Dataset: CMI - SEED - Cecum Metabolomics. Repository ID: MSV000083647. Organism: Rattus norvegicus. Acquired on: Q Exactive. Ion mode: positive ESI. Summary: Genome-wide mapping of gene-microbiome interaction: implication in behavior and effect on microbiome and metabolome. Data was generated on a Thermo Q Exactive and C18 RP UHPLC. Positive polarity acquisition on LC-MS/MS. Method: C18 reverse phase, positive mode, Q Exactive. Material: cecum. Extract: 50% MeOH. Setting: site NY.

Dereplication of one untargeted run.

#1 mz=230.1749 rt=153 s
55.055, 9 C4H7+
70.065, 41 C4H8N+
86.096, 9 C5H12N+
88.039, 6 C3H6NO2+
95.085, 6 C7H11+
100.076, 61 C5H10NO+
101.060, 38 C5H9O2+
130.123, 29 C7H16NO+
212.164, 100 C12H22NO2+
230.174, 54 precursor
ID: The ion is C12H24NO3+. (p = 1.00)

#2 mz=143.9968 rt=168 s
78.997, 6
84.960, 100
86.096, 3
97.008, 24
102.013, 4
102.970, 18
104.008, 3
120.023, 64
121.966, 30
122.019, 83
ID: Unassigned.

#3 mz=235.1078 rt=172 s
158.043, 6
189.103, 8
191.082, 65 C10H11N2O2+
217.096, 65 C12H13N2O2+
218.104, 7 C12H14N2O2+•
235.108, 100 precursor
ID: C12H15N2O3+; most likely C12H14N2O3 as [M+H]+. No structure assigned. (p = 0.98).
Chance of each structure for C12H14N2O3 [M+H]+: 4-(2-hydroxyethyl)-6,7-dimethyl-1H-quinoxaline-2,3-dione, Cc1cc2[nH]c(=O)c(=O)n(CCO)c2cc1C 0.23 | something else 0.77

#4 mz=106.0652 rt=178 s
53.039, 10 C4H5+
60.045, 5
79.054, 54 C6H7+
91.054, 26
95.049, 5
97.008, 16
103.054, 5
106.065, 100 precursor
ID: The ion is C7H8N+. May be an in-source fragment. (p = 0.97)

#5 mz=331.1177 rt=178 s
123.044, 22 C7H7O2+
149.060, 100 C9H9O2+
254.016, 5
295.096, 11 C18H15O4+
313.109, 6
ID: C18H19O6+; most likely C18H18O6 as [M+H]+. No structure assigned. Likely class: Furanoid lignans. (p = 0.97).
Chance of each structure for C18H18O6 [M+H]+: 3,4-bis[(3,4-dihydroxyphenyl)methyl]oxolan-2-one, O=C1OCC(Cc2ccc(O)c(O)c2)C1Cc1ccc(O)c(O)c1 0.13 | O=C1OCC(Cc2cc(O)cc(O)c2)C1Cc1cc(O)cc(O)c1 (in silico) 0.06 | something else 0.81

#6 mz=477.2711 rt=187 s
70.065, 7 C4H8N+
86.097, 7 C5H12N+
116.071, 87 C5H10NO2+
120.081, 84 C8H10N+
121.084, 6
187.144, 100 C9H19N2O2+
215.139, 61 C10H19N2O3+
263.138, 71 C14H19N2O3+
312.690, 6
413.822, 6
ID: C24H37N4O6+; most likely C24H36N4O6 as [M+H]+. No structure assigned. (p = 0.98).
Chance of each structure for C24H36N4O6 [M+H]+: CCC(C)C(NC(=O)C(N)C(C)O)C(=O)NC(Cc1ccccc1)C(=O)N1CCCC1C(=O)O (in silico) 0.19 | CC(C)CC(NC(=O)C(N)C(C)O)C(=O)NC(Cc1ccccc1)C(=O)N1CCCC1C(=O)O (in silico) 0.03 | something else 0.78

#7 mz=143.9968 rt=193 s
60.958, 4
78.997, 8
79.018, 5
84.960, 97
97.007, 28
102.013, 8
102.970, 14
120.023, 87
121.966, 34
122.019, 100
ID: Unknown.

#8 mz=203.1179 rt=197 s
86.096, 12
95.085, 8 C7H11+
105.070, 9 C8H9+
105.945, 9
144.080, 100 C10H10N+
147.117, 18 C11H15+
ID: C12H15N2O+; most likely C12H14N2O as [M+H]+. No structure assigned. (p = 0.92).
Chance of each structure for C12H14N2O [M+H]+: N-Acetyltryptamine, CC(=O)NCCc1c[nH]c2ccccc12 0.36 | something else 0.64
